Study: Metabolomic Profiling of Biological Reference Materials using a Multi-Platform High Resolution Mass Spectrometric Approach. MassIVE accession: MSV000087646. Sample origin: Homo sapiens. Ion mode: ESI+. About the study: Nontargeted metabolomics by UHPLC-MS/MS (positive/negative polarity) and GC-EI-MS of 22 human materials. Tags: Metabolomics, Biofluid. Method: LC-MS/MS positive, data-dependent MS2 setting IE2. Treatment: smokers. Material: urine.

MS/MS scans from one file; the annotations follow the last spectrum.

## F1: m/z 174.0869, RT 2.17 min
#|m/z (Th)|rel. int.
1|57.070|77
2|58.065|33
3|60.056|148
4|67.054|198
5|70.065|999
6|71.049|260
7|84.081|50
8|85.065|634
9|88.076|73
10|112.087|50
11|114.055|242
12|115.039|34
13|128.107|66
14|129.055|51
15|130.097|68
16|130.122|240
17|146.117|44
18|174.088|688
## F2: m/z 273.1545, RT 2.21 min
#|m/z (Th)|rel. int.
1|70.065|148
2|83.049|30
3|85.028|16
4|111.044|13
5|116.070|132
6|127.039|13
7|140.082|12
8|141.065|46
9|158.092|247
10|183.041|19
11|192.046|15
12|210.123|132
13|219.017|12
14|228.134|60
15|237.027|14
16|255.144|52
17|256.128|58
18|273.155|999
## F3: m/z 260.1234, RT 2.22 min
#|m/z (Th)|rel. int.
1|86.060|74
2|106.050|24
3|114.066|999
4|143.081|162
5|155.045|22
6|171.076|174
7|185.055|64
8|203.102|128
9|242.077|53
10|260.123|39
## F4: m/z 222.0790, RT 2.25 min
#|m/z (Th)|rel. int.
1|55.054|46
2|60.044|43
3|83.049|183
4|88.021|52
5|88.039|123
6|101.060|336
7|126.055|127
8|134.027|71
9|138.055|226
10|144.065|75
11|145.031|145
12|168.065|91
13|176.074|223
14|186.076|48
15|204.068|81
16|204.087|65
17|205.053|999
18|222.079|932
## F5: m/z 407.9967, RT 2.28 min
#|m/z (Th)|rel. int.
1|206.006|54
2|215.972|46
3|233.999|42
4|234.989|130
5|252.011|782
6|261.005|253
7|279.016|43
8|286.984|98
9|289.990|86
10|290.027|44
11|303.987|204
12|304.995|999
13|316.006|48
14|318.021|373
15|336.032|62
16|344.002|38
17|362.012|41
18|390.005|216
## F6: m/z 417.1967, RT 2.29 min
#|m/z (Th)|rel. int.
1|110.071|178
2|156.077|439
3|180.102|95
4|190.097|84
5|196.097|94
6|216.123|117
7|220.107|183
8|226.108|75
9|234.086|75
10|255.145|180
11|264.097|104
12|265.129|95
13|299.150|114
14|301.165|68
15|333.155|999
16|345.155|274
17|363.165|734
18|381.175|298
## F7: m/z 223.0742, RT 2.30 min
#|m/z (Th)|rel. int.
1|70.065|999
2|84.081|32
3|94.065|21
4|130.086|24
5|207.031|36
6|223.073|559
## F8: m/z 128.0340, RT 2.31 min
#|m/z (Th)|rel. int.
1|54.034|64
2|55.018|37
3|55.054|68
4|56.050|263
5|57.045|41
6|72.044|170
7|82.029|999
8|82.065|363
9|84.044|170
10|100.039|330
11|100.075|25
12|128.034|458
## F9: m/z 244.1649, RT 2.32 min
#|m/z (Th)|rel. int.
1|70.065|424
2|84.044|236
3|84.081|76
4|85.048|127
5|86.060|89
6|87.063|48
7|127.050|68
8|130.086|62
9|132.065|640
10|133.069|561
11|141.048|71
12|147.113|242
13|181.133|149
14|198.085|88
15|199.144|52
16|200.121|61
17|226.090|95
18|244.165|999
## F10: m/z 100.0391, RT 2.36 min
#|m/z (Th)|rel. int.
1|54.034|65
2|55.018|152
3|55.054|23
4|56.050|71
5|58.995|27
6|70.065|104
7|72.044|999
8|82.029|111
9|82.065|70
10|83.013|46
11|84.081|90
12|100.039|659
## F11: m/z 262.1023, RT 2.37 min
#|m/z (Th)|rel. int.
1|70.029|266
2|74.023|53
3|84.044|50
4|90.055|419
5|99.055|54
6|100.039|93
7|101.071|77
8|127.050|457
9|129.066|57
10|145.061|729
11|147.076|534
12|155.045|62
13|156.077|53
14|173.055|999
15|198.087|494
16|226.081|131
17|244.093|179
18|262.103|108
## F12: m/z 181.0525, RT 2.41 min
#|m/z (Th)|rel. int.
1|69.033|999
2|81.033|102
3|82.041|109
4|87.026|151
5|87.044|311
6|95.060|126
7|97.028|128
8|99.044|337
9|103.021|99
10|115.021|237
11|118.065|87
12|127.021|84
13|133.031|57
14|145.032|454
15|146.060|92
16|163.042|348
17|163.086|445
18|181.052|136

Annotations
F1 (174.0869): Likely formula C6H11N3O3 ([M+H]+, ion C6H12N3O3+).
Fragment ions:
- 174.088 precursor
- 130.097 C5H12N3O+
- 114.055 C5H8NO2+
- 112.087 C5H10N3+
- 88.076 C4H10NO+
- 85.065 C5H9O+
- 84.081 C5H10N+
- 71.049 C4H7O+
- 70.065 C4H8N+
- 67.054 C5H7+
- 57.070 C4H9+
Structure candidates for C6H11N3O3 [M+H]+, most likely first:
- 2-oxoarginine, N=C(N)NCCCC(=O)C(=O)O, p=0.38
- 5-(hydrazinylmethylideneamino)-2-oxopentanoic acid, NN=CNCCCC(=O)C(=O)O, p=0.06
- not listed, p=0.56
F2 (273.1545): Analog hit: a known compound | Cc1[nH]c(NCCCC(N)C(=O)O)nc1O | [M+H]+ | delta +44.0262 | +C2H4O. 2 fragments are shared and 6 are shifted. That gives C11H20N4O4 ([M+H]+). The formula is firmer than the structure.
Fragment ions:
- 273.155 precursor
- 256.128 C11H18N3O4+
- 255.144 C11H19N4O3+
- 228.134 C10H18N3O3+
- 210.123 C10H16N3O2+
- 158.092 C6H12N3O2+
- 116.070 C5H10NO2+
- 70.065 C4H8N+
F3 (260.1234): Likely formula C10H17N3O5 ([M+H]+, ion C10H18N3O5+).
Fragment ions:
- 260.123 precursor
- 203.102 C8H15N2O4+
- 185.055 C7H9N2O4+
- 171.076 C7H11N2O3+
- 143.081 C6H11N2O2+
- 114.066 C4H8N3O+
- 86.060 C4H8NO+
F4 (222.0790): Ion formula C8H16NO4S+; adduct and structure open. Class: Carboxylic acids and derivatives.
Fragment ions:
- 222.079 precursor
- 205.053 C8H13O4S+
- 204.068 C8H14NO3S+
- 186.076 C8H12NO4+
- 176.074 C7H14NO2S+
- 168.065 C8H10NO3+
- 145.031 C6H9O2S+
- 144.065 C6H10NO3+
- 138.055 C7H8NO2+
- 134.027 C4H8NO2S+
- 126.055 C6H8NO2+
- 101.060 C5H9O2+
- 88.039 C3H6NO2+
- 88.021 C3H6NS+
- 83.049 C5H7O+
- 60.044 C2H6NO+
- 55.054 C4H7+
F5 (407.9967): No annotation.
F6 (417.1967): Likely formula C17H28N4O8 ([M+H]+, ion C17H29N4O8+). Class: Carboxylic acids and derivatives.
Fragment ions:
- 381.175 C17H25N4O6+
- 363.165 C17H23N4O5+
- 301.165 C16H21N4O2+
- 299.150 C16H19N4O2+
- 265.129 C12H17N4O3+
- 255.145 C11H19N4O3+
- 226.108 C11H16NO4+
- 220.107 C11H14N3O2+
- 216.123 C10H18NO4+
- 196.097 C10H14NO3+
- 190.097 C10H12N3O+
- 180.102 C10H14NO2+
- 156.077 C6H10N3O2+
- 110.071 C5H8N3+
Structure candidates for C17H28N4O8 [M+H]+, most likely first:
- CC(C)C(NCC(=O)C(O)C(O)C(O)CO)C(=O)NC(Cc1cnc[nH]1)C(=O)O (in silico), p=0.09
- CC(C)C(NCC1(O)OCC(O)C(O)C1O)C(=O)NC(Cc1cnc[nH]1)C(=O)O, p=0.08
- CC(C)C(NCC1(O)OC(CO)C(O)C1O)C(=O)NC(Cc1cnc[nH]1)C(=O)O, p=0.06
- not listed, p=0.77
F7 (223.0742): Likely formula C7H14N2O4S ([M+H]+, ion C7H15N2O4S+). Class: Carboxylic acids and derivatives.
Fragment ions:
- 223.073 precursor
- 70.065 C4H8N+
Structure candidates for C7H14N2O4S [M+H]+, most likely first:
- 2-(pyrrolidine-2-carbonylamino)ethanesulfonic acid, O=C(NCCS(=O)(=O)O)C1CCCN1, p=0.44
- not listed, p=0.56
F8 (128.0340): Ion formula C5H6NO3+; adduct and structure open.
Fragment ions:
- 128.034 precursor
- 100.039 C4H6NO2+
- 84.044 C4H6NO+
- 82.029 C4H4NO+
- 72.044 C3H6NO+
- 56.050 C3H6N+
- 54.034 C3H4N+
F9 (244.1649): Likely formula C11H21N3O3 ([M+H]+, ion C11H22N3O3+). Class: Carboxylic acids and derivatives.
Fragment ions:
- 244.165 precursor
- 199.144 C10H19N2O2+
- 181.133 C10H17N2O+
- 147.113 C6H15N2O2+
- 132.065 C5H10NO3+
- 130.086 C6H12NO2+
- 127.050 C5H7N2O2+
- 86.060 C4H8NO+
- 84.081 C5H10N+
- 84.044 C4H6NO+
- 70.065 C4H8N+
Structure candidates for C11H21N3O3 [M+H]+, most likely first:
- N6-Prolyl-Lysine, NC(CCCCNC(=O)C1CCCN1)C(=O)O, p=0.49
- prolyllysine, NCCCCC(NC(=O)C1CCCN1)C(=O)O, p=0.07
- not listed, p=0.44
F10 (100.0391): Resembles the [M+H-H2O]+ spectrum of 5-aminolevulinic acid (NCC(=O)CCC(=O)O, m/z 114.0550); the precursor differs by -CH2. (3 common, 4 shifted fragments) Ion formula C4H6NO2+. Treat the relationship as a lead only. Possibly an in-source product of F8.
Fragment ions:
- 100.039 precursor
- 83.013 C4H3O2+
- 82.029 C4H4NO+
- 72.044 C3H6NO+
- 56.050 C3H6N+
- 55.018 C3H3O+
- 54.034 C3H4N+
F11 (262.1023): Likely formula C9H15N3O6 ([M+H]+, ion C9H16N3O6+).
Fragment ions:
- 262.103 precursor
- 244.093 C9H14N3O5+
- 226.081 C9H12N3O4+
- 198.087 C8H12N3O3+
- 173.055 C6H9N2O4+
- 156.077 C6H10N3O2+
- 155.045 C6H7N2O3+
- 147.076 C5H11N2O3+
- 145.061 C5H9N2O3+
- 129.066 C5H9N2O2+
- 127.050 C5H7N2O2+
- 101.071 C4H9N2O+
- 100.039 C4H6NO2+
- 99.055 C4H7N2O+
- 90.055 C3H8NO2+
- 84.044 C4H6NO+
- 74.023 C2H4NO2+
- 70.029 C3H4NO+
Structure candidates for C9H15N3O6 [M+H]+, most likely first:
- CC(NC(=O)CNC(=O)CC(N)C(=O)O)C(=O)O (in silico), p=0.07
- Asp-Gly-Ala, CC(NC(=O)CNC(=O)C(N)CC(=O)O)C(=O)O, p=0.05
- not listed, p=0.88
F12 (181.0525): Ion formula C6H13O4S+; adduct and structure open.
Fragment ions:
- 181.052 precursor
- 163.042 C6H11O3S+
- 145.032 C6H9O2S+
- 133.031 C5H9O2S+
- 127.021 C6H7OS+
- 115.021 C5H7OS+
- 103.021 C4H7OS+
- 99.044 C5H7O2+
- 97.028 C5H5O2+
- 87.044 C4H7O2+
- 87.026 C4H7S+
- 81.033 C5H5O+
- 69.033 C4H5O+
